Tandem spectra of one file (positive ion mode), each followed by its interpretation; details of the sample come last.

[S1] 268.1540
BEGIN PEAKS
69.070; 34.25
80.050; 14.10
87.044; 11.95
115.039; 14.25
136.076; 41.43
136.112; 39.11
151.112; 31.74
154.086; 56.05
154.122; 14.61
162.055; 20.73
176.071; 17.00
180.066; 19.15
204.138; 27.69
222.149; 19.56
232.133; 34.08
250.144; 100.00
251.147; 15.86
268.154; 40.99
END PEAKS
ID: The ion is C14H22NO4+. Confidence 0.99. RT 2.8 min.
Annotated peaks: m/z 69.070 C5H9+; m/z 80.050 C5H6N+; m/z 87.044 C4H7O2+; m/z 115.039 C5H7O3+; m/z 136.076 C8H10NO+; m/z 136.112 C9H14N+; m/z 151.112 C10H15O+; m/z 154.086 C8H12NO2+; m/z 154.122 C9H16NO+; m/z 180.066 C9H10NO3+; m/z 204.138 C13H18NO+; m/z 222.149 C13H20NO2+; m/z 232.133 C14H18NO2+; m/z 250.144 C14H20NO3+; m/z 268.154 precursor

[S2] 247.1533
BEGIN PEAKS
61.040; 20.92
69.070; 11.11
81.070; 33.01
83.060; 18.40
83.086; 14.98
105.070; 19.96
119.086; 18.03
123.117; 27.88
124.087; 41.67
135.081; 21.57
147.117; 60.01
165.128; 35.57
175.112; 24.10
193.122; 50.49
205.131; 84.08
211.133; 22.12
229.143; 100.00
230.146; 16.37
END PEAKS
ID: Likely formula C12H22O5 ([M+H]+, ion C12H23O5+). Confidence 0.96. RT 2.8 min.
Annotated peaks: m/z 69.070 C5H9+; m/z 81.070 C6H9+; m/z 83.086 C6H11+; m/z 105.070 C8H9+; m/z 119.086 C9H11+; m/z 123.117 C9H15+; m/z 135.081 C9H11O+; m/z 147.117 C11H15+; m/z 165.128 C11H17O+; m/z 175.112 C12H15O+; m/z 193.122 C12H17O2+; m/z 211.133 C12H19O3+; m/z 229.143 C12H21O4+

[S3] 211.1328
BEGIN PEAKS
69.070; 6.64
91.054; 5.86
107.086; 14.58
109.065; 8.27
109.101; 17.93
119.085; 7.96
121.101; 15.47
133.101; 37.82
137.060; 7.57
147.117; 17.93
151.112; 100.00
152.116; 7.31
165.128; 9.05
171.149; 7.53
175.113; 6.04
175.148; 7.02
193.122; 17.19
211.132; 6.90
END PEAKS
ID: The ion is C12H19O3+. Confidence 1.00. RT 2.8 min.
Annotated peaks: m/z 69.070 C5H9+; m/z 91.054 C7H7+; m/z 107.086 C8H11+; m/z 109.065 C7H9O+; m/z 109.101 C8H13+; m/z 119.085 C9H11+; m/z 121.101 C9H13+; m/z 133.101 C10H13+; m/z 137.060 C8H9O2+; m/z 147.117 C11H15+; m/z 151.112 C10H15O+; m/z 165.128 C11H17O+; m/z 175.113 C12H15O+; m/z 193.122 C12H17O2+; m/z 211.132 precursor

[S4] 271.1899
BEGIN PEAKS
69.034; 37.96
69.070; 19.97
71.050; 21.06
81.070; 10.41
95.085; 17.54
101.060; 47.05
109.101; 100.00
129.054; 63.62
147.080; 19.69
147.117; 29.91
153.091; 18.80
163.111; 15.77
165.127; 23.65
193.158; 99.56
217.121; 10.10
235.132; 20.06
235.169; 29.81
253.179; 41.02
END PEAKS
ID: Likely formula C15H26O4 ([M+H]+, ion C15H27O4+). Confidence 0.81. RT 2.8 min.
Annotated peaks: m/z 69.034 C4H5O+; m/z 69.070 C5H9+; m/z 71.050 C4H7O+; m/z 81.070 C6H9+; m/z 95.085 C7H11+; m/z 101.060 C5H9O2+; m/z 109.101 C8H13+; m/z 129.054 C6H9O3+; m/z 147.080 C10H11O+; m/z 147.117 C11H15+; m/z 153.091 C9H13O2+; m/z 165.127 C11H17O+; m/z 193.158 C13H21O+; m/z 235.169 C15H23O2+; m/z 253.179 C15H25O3+

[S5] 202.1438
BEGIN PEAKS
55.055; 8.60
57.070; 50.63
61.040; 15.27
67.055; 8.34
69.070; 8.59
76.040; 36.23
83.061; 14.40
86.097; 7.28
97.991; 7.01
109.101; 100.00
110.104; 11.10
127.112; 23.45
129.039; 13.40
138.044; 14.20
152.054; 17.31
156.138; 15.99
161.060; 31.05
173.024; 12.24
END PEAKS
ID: Likely formula C10H19NO3 ([M+H]+, ion C10H20NO3+). Confidence 0.98. RT 3.0 min.
Annotated peaks: m/z 55.055 C4H7+; m/z 57.070 C4H9+; m/z 67.055 C5H7+; m/z 69.070 C5H9+; m/z 76.040 C2H6NO2+; m/z 86.097 C5H12N+; m/z 109.101 C8H13+; m/z 127.112 C8H15O+; m/z 156.138 C9H18NO+

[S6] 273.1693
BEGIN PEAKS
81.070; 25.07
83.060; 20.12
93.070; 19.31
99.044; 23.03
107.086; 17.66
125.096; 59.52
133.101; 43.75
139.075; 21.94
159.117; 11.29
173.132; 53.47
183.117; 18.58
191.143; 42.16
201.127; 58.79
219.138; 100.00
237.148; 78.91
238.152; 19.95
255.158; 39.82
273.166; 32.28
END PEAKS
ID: Likely formula C14H24O5 ([M+H]+, ion C14H25O5+). Confidence 0.81. RT 3.0 min.
Annotated peaks: m/z 81.070 C6H9+; m/z 93.070 C7H9+; m/z 99.044 C5H7O2+; m/z 107.086 C8H11+; m/z 125.096 C8H13O+; m/z 133.101 C10H13+; m/z 139.075 C8H11O2+; m/z 159.117 C12H15+; m/z 173.132 C13H17+; m/z 183.117 C14H15+; m/z 191.143 C13H19O+; m/z 201.127 C14H17O+; m/z 219.138 C14H19O2+; m/z 237.148 C14H21O3+

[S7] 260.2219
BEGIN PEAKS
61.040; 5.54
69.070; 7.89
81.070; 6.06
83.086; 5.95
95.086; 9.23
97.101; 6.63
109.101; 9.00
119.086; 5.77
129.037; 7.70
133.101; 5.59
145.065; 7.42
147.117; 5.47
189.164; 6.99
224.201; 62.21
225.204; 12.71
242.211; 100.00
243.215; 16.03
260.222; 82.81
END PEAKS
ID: Likely formula C14H29NO3 ([M+H]+, ion C14H30NO3+). Class: Fatty Acyls. Confidence 0.97. RT 3.0 min.
Annotated peaks: m/z 69.070 C5H9+; m/z 81.070 C6H9+; m/z 83.086 C6H11+; m/z 95.086 C7H11+; m/z 97.101 C7H13+; m/z 109.101 C8H13+; m/z 119.086 C9H11+; m/z 133.101 C10H13+; m/z 147.117 C11H15+; m/z 189.164 C14H21+; m/z 224.201 C14H26NO+; m/z 242.211 C14H28NO2+; m/z 260.222 precursor

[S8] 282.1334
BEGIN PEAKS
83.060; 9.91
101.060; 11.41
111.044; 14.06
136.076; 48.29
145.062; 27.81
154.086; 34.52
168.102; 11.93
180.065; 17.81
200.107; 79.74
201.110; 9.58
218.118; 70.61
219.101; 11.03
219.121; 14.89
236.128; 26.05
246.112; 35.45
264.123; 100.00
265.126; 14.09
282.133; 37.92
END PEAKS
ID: Likely formula C14H19NO5 ([M+H]+, ion C14H20NO5+). Confidence 0.94. RT 2.9 min.
Annotated peaks: m/z 101.060 C5H9O2+; m/z 111.044 C6H7O2+; m/z 136.076 C8H10NO+; m/z 154.086 C8H12NO2+; m/z 168.102 C9H14NO2+; m/z 180.065 C9H10NO3+; m/z 200.107 C13H14NO+; m/z 218.118 C13H16NO2+; m/z 219.101 C13H15O3+; m/z 236.128 C13H18NO3+; m/z 246.112 C14H16NO3+; m/z 264.123 C14H18NO4+; m/z 282.133 precursor

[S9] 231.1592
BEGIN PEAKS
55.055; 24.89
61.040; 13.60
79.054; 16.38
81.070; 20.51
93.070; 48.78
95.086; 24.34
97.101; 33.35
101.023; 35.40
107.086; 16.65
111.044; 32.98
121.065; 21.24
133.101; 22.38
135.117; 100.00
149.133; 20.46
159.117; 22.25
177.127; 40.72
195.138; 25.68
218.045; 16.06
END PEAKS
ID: Likely formula C12H22O4 ([M+H]+, ion C12H23O4+). Confidence 0.91. RT 3.0 min.
Annotated peaks: m/z 55.055 C4H7+; m/z 79.054 C6H7+; m/z 81.070 C6H9+; m/z 93.070 C7H9+; m/z 95.086 C7H11+; m/z 97.101 C7H13+; m/z 101.023 C4H5O3+; m/z 107.086 C8H11+; m/z 111.044 C6H7O2+; m/z 121.065 C8H9O+; m/z 133.101 C10H13+; m/z 135.117 C10H15+; m/z 149.133 C11H17+; m/z 159.117 C12H15+; m/z 177.127 C12H17O+; m/z 195.138 C12H19O2+

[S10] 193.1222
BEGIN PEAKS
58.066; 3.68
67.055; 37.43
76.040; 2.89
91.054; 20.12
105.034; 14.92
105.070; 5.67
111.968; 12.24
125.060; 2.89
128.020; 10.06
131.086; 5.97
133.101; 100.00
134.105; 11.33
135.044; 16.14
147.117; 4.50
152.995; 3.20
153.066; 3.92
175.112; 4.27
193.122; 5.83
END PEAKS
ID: The ion is C12H17O2+. Confidence 1.00. RT 2.9 min.
Annotated peaks: m/z 67.055 C5H7+; m/z 91.054 C7H7+; m/z 105.034 C7H5O+; m/z 105.070 C8H9+; m/z 131.086 C10H11+; m/z 133.101 C10H13+; m/z 135.044 C8H7O2+; m/z 147.117 C11H15+; m/z 175.112 C12H15O+; m/z 193.122 precursor
Structure candidates for C12H16O2 [M+H]+, most likely first: 21% CC(=O)OC1CC2CC1C1CC=CC21; 6% C=C(C)C1C=CC2(C)OC(=O)CC2C1; 73% none of these

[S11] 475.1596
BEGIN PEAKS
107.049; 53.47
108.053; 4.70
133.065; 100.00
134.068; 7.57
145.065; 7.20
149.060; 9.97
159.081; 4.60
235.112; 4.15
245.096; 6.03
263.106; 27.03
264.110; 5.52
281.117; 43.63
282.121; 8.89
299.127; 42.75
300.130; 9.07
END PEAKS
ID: Likely formula C24H26O10 ([M+H]+, ion C24H27O10+). Confidence 0.98. RT 2.9 min.
Annotated peaks: m/z 107.049 C7H7O+; m/z 133.065 C9H9O+; m/z 145.065 C10H9O+; m/z 149.060 C9H9O2+; m/z 159.081 C11H11O+; m/z 235.112 C17H15O+; m/z 245.096 C18H13O+; m/z 263.106 C18H15O2+; m/z 281.117 C18H17O3+; m/z 299.127 C18H19O4+
Structure candidates for C24H26O10 [M+H]+, most likely first: 36% Enterolactone 3''-glucuronide, O=C1OCC(Cc2cccc(OC3OC(C(=O)O)C(O)C(O)C3O)c2)C1Cc1cccc(O)c1; 32% Enterolactone 3'-glucuronide, O=C1OCC(Cc2cccc(O)c2)C1Cc1cccc(OC2OC(C(=O)O)C(O)C(O)C2O)c1; 32% none of these

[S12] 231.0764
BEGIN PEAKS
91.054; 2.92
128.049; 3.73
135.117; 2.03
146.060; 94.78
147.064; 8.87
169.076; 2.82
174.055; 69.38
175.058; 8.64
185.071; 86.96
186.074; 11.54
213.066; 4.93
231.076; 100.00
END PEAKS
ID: Likely formula C12H10N2O3 ([M+H]+, ion C12H11N2O3+). Confidence 0.99. RT 2.9 min.
Annotated peaks: m/z 146.060 C9H8NO+; m/z 174.055 C10H8NO2+; m/z 185.071 C11H9N2O+; m/z 213.066 C12H9N2O2+; m/z 231.076 precursor
Structure candidates for C12H10N2O3 [M+H]+, most likely first: 45% 2-(quinoline-2-carbonylamino)acetic acid, O=C(O)CNC(=O)c1ccc2ccccc2n1; 8% 2-(isoquinoline-1-carbonylamino)acetic acid, O=C(O)CNC(=O)c1nccc2ccccc12 (in silico); 47% none of these

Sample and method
Sample origin: Rattus norvegicus
MS platform: Q Exactive
Preparation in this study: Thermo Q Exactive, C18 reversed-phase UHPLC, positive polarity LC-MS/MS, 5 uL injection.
Material: urine
Method: C18 RP-UHPLC, Q Exactive, positive mode
Tags: Urine, Plasma, metabolomics
Accession: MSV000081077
